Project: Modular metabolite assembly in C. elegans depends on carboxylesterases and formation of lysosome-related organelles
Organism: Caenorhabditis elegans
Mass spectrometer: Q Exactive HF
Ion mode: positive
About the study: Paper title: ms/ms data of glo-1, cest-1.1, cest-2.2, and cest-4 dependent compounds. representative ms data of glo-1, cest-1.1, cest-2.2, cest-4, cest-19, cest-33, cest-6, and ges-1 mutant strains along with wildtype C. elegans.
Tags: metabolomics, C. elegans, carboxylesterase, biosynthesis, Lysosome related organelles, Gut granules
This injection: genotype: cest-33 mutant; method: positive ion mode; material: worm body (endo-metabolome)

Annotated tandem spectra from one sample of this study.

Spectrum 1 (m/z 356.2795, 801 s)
60.081; 12 [C3H10N+] | 69.070; 3 | 81.069; 2 | 85.027; 100 [C4H5O2+] | 86.095; 5 [C5H12N+] | 90.974; 11
93.067; 2 | 95.082; 4 | 97.061; 3 | 121.098; 2 | 144.102; 3 | 157.050; 9 [C7H9O4+]
177.164; 4 [C13H21+] | 184.073; 11 | 195.174; 5 [C13H23O+] | 220.935; 9 | 297.206; 4 | 356.279; 54 [C20H38NO4+ (precursor)]
Annotation?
Fragments are those of a acylcarnitine. Mass fits CAR 13:1, C20H37NO4, as [M+H]+. The chain is known only by its carbons and double bonds.

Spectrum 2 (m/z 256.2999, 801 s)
57.070; 14 [C4H9+] | 71.086; 14 [C5H11+] | 144.175; 10 [C9H22N+] | 186.222; 1 [C12H28N+ (C5H10 lost)] | 196.141; 1 | 232.928; 1
256.300; 100 [C17H38N+ (precursor)]
Annotation?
Composition C17H38N+; not identified further. Confidence 1.00.

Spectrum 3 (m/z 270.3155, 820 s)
55.055; 1 | 56.050; 1 | 57.070; 7 [C4H9+] | 67.054; 1 | 69.070; 1 | 71.086; 3 [C5H11+]
74.097; 1 | 79.054; 1 | 81.069; 1 | 85.100; 3 [C6H13+] | 95.082; 1 | 102.122; 6
158.190; 13 [C10H24N+] | 184.206; 1 | 186.222; 32 [C12H28N+ (C6H12 lost)] | 240.259; 1 | 252.260; 1 | 270.315; 100 [C18H40N+ (precursor)]
What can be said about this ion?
Composition C18H40N+; not identified further. Confidence 1.00.

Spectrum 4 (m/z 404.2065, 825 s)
57.034; 3 | 69.034; 15 [C4H5O+] | 81.033; 2 | 83.049; 4 | 85.027; 5 | 93.066; 15
105.065; 100 [C3H9N2O2+] | 111.040; 4 | 119.046; 3 | 121.062; 40 [C6H7N3+•] | 129.053; 6 | 147.065; 7 [C7H7N4+]
184.073; 4
Identity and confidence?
Neutral formula C23H27N5O3 ([M+H-H2O]+); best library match Prazobind, SMILES COc1cc2nc(N3CCN(C(=O)C4=CC5C=CC4CC5)CC3)nc(N)c2cc1OC.

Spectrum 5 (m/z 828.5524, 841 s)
60.081; 5 [C3H10N+] | 71.073; 2 | 86.095; 25 [C5H12N+] | 124.998; 16 | 184.073; 100 [C5H15NO4P+] | 185.077; 3
What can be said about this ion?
Lipid: PC 40:9 (C48H78NO8P, [M+H]+). Only the total of carbons and double bonds is known.

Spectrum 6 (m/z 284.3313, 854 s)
55.055; 1 | 57.070; 15 [C4H9+] | 62.060; 1 | 63.000; 1 | 67.054; 1 | 69.070; 1
81.069; 1 | 83.085; 1 | 85.100; 2 [C6H13+] | 98.980; 1 | 102.123; 5 | 124.085; 1
172.206; 1 | 184.206; 1 | 186.222; 32 [C12H28N+ (C7H14 lost)] | 238.253; 1 | 240.268; 3 [C16H34N+ (C3H8 lost)] | 266.284; 1
284.331; 100 [C19H42N+ (precursor)]
What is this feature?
Composition C19H42N+; not identified further. Likely class: Organonitrogen compounds. Confidence 1.00.

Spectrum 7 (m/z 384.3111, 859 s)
60.081; 11 [C3H10N+] | 69.070; 2 | 85.027; 100 [C4H5O2+] | 144.102; 3 | 325.237; 3 | 384.311; 47 [C22H42NO4+ (precursor)]
Which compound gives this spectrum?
acylcarnitine; CAR 15:1; C22H41NO4; [M+H]+.

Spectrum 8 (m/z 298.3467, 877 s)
57.070; 10 [C4H9+] | 71.086; 8 [C5H11+] | 85.100; 1 [C6H13+] | 102.122; 4 | 184.206; 1 | 186.222; 21 [C12H28N+]
298.347; 100 [C20H44N+ (precursor)]
Identity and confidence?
Composition C20H44N+; not identified further. Likely class: Organonitrogen compounds. Confidence 1.00.

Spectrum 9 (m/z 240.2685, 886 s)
55.055; 11 [C4H7+] | 57.070; 6 [C4H9+] | 69.070; 12 [C5H9+] | 71.086; 3 [C5H11+] | 83.085; 9 [C6H11+] | 85.100; 2 [C6H13+]
97.097; 4 | 111.113; 1 | 240.268; 100 [C16H34N+ (precursor)]
Best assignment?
Composition C16H34N+; not identified further. Confidence 1.00.

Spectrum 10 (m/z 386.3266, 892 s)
60.081; 10 [C3H10N+] | 85.027; 100 [C4H5O2+] | 144.102; 3 | 327.253; 7 | 386.327; 41 [C22H44NO4+ (precursor)]
Identity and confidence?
[M+H]+ of CAR 15:0, C22H43NO4 (rule-based lipid annotation).

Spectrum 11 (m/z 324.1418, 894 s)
57.070; 4 | 67.054; 4 | 81.069; 34 [C6H9+] | 95.082; 5 | 101.018; 2 | 115.036; 18 [C3H8NaO3+]
120.078; 10 [C6H11NNa+] | 123.114; 56 | 133.049; 4 [C5H9O4+] | 155.032; 100 [C5H8NaO4+] | 180.102; 4 | 255.159; 2
277.141; 74 | 279.120; 4 | 324.142; 22 [C14H23NNaO6+ (precursor)]
Best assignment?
Likely formula C14H23NO6 ([M+Na]+, ion C14H23NNaO6+). Likely class: Fatty Acyls. Confidence 0.96.

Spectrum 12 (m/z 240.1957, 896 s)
55.055; 40 [C4H7+] | 57.070; 17 [C4H9+] | 68.013; 6 [C3H2NO+] | 69.070; 53 [C5H9+] | 71.086; 14 [C5H11+] | 81.069; 9 [C6H9+]
83.085; 45 [C6H11+] | 85.100; 6 [C6H13+] | 86.095; 7 [C5H12N+] | 93.066; 16 | 97.097; 15 | 107.044; 18
107.081; 9 | 110.092; 7 | 111.076; 8 | 112.108; 17 | 124.110; 7 | 124.998; 7
138.091; 15 [C8H12NO+] | 152.107; 93 [C9H14NO+ (C5H12O lost)] | 222.185; 29 | 240.196; 100 [C14H26NO2+ (precursor)]
What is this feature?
Likely formula C14H25NO2 ([M+H]+, ion C14H26NO2+). Confidence 0.95.

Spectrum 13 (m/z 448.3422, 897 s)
55.055; 2 | 60.081; 10 [C3H10N+] | 67.054; 9 [C5H7+] | 69.070; 2 | 79.054; 5 [C6H7+] | 81.069; 7 [C6H9+]
85.027; 44 [C4H5O2+] | 86.095; 3 | 91.052; 2 | 93.067; 6 | 95.082; 7 | 107.081; 3
109.097; 2 | 121.099; 4 | 135.116; 2 | 144.102; 3 | 176.992; 2 | 184.073; 10
195.003; 100 | 254.248; 12 | 448.342; 29 [C27H46NO4+ (precursor)]
Identity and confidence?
Fragments are those of a acylcarnitine. Mass fits CAR 20:4, C27H45NO4, as [M+H]+. Double-bond position and branching are not determined.

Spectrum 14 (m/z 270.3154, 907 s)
55.055; 1 [C4H7+] | 57.070; 3 [C4H9+] | 67.054; 2 | 69.070; 1 [C5H9+] | 71.049; 1 | 81.069; 2
83.085; 1 [C6H11+] | 85.100; 2 [C6H13+] | 95.082; 2 | 97.097; 1 | 102.122; 3 | 109.097; 1
184.206; 1 [C12H26N+ (C6H14 lost)] | 186.222; 15 [C12H28N+ (C6H12 lost)] | 196.141; 1 | 270.315; 100 [C18H40N+ (precursor)]
Identity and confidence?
Composition C18H40N+; not identified further. Confidence 1.00.

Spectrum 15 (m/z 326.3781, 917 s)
55.055; 1 [C4H7+] | 57.070; 14 [C4H9+] | 69.070; 1 [C5H9+] | 71.086; 12 [C5H11+] | 81.069; 1 | 85.100; 2 [C6H13+]
86.095; 1 [C5H12N+] | 95.082; 1 | 102.122; 8 | 184.073; 3 | 214.253; 9 [C14H32N+] | 326.378; 100 [C22H48N+ (precursor)]
Which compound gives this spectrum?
Composition C22H48N+; not identified further. Likely class: Organonitrogen compounds. Confidence 0.99.

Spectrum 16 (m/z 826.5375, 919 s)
60.081; 5 [C3H10N+] | 86.095; 24 [C5H12N+] | 124.998; 16 | 184.073; 100
Which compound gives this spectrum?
Composition C46H78NNaO8P+; not identified further. Likely class: Glycerophospholipids. This ion alone may not settle the call. Confidence 0.90.

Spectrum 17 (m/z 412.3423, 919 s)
57.034; 2 | 60.081; 12 [C3H10N+] | 69.070; 2 | 85.027; 100 [C4H5O2+] | 144.102; 3 | 412.342; 51 [C24H46NO4+ (precursor)]
Which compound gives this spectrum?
CAR 17:1, C24H45NO4, [M+H]+; acylcarnitine by its class-specific fragments.

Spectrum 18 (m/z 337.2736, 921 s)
55.055; 37 [C4H7+] | 57.034; 27 [C3H5O+] | 57.070; 7 [C4H9+] | 67.054; 77 [C5H7+] | 69.070; 54 [C5H9+] | 79.054; 17 [C6H7+]
81.069; 86 [C6H9+] | 83.085; 31 [C6H11+] | 91.052; 11 | 93.066; 21 | 95.082; 65 | 97.097; 16
105.065; 9 | 107.081; 12 | 109.097; 28 | 119.083; 8 | 121.099; 11 | 123.114; 13
133.100; 9 [C10H13+] | 135.116; 6 [C10H15+] | 147.117; 7 [C11H15+] | 337.274; 100 [C21H37O3+ (precursor)]
What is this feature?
Composition C21H37O3+; not identified further. May be an in-source fragment. Confidence 1.00.

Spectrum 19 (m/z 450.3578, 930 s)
55.055; 6 [C4H7+] | 57.034; 2 | 60.081; 22 [C3H10N+] | 67.054; 16 [C5H7+] | 69.070; 6 [C5H9+] | 74.097; 2
79.054; 4 | 81.069; 21 [C6H9+] | 83.085; 3 | 85.027; 100 [C4H5O2+] | 86.095; 11 [C5H12N+] | 91.052; 2
93.067; 4 | 95.082; 19 | 109.097; 8 | 121.099; 2 | 123.114; 3 | 124.998; 5
144.102; 4 [C7H14NO2+] | 184.073; 28 | 337.321; 3 | 450.358; 73 [C27H48NO4+ (precursor)]
Identity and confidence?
CAR 20:3, C27H47NO4, [M+H]+; acylcarnitine by its class-specific fragments. Double-bond position and branching are not determined.

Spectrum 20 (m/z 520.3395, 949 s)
60.081; 11 [C3H10N+] | 71.073; 3 | 86.095; 37 [C5H12N+] | 104.102; 84 | 124.998; 18 | 184.073; 100 [C5H15NO4P+]
502.329; 7 | 520.339; 12 [C26H51NO7P+ (precursor)]
What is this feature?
Likely formula C26H50NO7P ([M+H]+, ion C26H51NO7P+). Likely class: Glycerophospholipids. Confidence 0.97.

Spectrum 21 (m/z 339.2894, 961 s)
55.055; 38 [C4H7+] | 57.034; 24 [C3H5O+] | 57.070; 21 [C4H9+] | 67.054; 26 [C5H7+] | 69.070; 60 [C5H9+] | 71.086; 11 [C5H11+]
79.054; 7 [C6H7+] | 81.069; 32 [C6H9+] | 83.085; 43 [C6H11+] | 85.100; 6 [C6H13+] | 93.033; 6 [C6H5O+] | 93.066; 12
95.082; 38 | 97.097; 26 | 107.081; 9 | 109.097; 17 | 111.113; 8 | 121.099; 15
123.114; 6 | 135.116; 14 [C10H15+] | 149.133; 7 [C11H17+] | 339.289; 100 [C21H39O3+ (precursor)]
Which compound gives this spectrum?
Composition C21H39O3+; not identified further. Confidence 1.00.

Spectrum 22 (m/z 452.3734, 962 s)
55.055; 5 [C4H7+] | 57.034; 3 | 57.070; 2 | 60.081; 15 [C3H10N+] | 67.054; 3 | 69.070; 9 [C5H9+]
81.069; 4 [C6H9+] | 83.085; 5 [C6H11+] | 85.027; 100 [C4H5O2+] | 86.095; 6 [C5H12N+] | 95.082; 4 | 97.097; 3
124.998; 4 | 144.102; 4 | 184.073; 20 | 280.263; 7 | 452.373; 56 [C27H50NO4+ (precursor)]
What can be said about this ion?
Composition C27H50NO4+; not identified further. Likely class: Fatty Acyls. Confidence 1.00.

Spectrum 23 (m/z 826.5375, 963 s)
60.081; 5 [C3H10N+] | 71.073; 2 | 86.095; 25 [C5H12N+] | 124.998; 16 | 184.073; 100
Annotation?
Composition C46H78NNaO8P+; not identified further. Likely class: Glycerophospholipids. This ion alone may not settle the call. Confidence 0.90.

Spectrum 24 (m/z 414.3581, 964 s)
57.070; 3 | 60.081; 11 [C3H10N+] | 69.070; 3 | 81.069; 5 [C6H9+] | 85.027; 100 [C4H5O2+] | 86.095; 4
95.082; 3 | 144.102; 3 | 184.073; 9 | 355.284; 7 | 396.362; 7 | 414.358; 48 [C24H48NO4+ (precursor)]
Annotation?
CAR 17:0, C24H47NO4, [M+H]+; acylcarnitine by its class-specific fragments. The spectrum gives chain length, not branching or attachment site.

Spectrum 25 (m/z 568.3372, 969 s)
55.055; 5 [C4H7+] | 57.034; 4 [C3H5O+] | 67.054; 16 [C5H7+] | 69.070; 7 [C5H9+] | 71.073; 6 | 79.054; 8 [C6H7+]
81.069; 15 [C6H9+] | 86.095; 46 [C5H12N+] | 91.052; 4 | 93.066; 10 | 95.082; 12 | 104.102; 7
105.065; 2 | 107.081; 4 | 109.097; 4 | 121.098; 3 | 146.982; 100 [C2H5NaO4P+] | 188.008; 3
363.289; 25 | 385.271; 14 [C25H37O3+] | 509.264; 53 | 568.337; 11 [C28H52NNaO7P+ (precursor)]
Annotation?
[M+Na]+ of LPC 20:3, C28H52NO7P. Confidence 0.90.
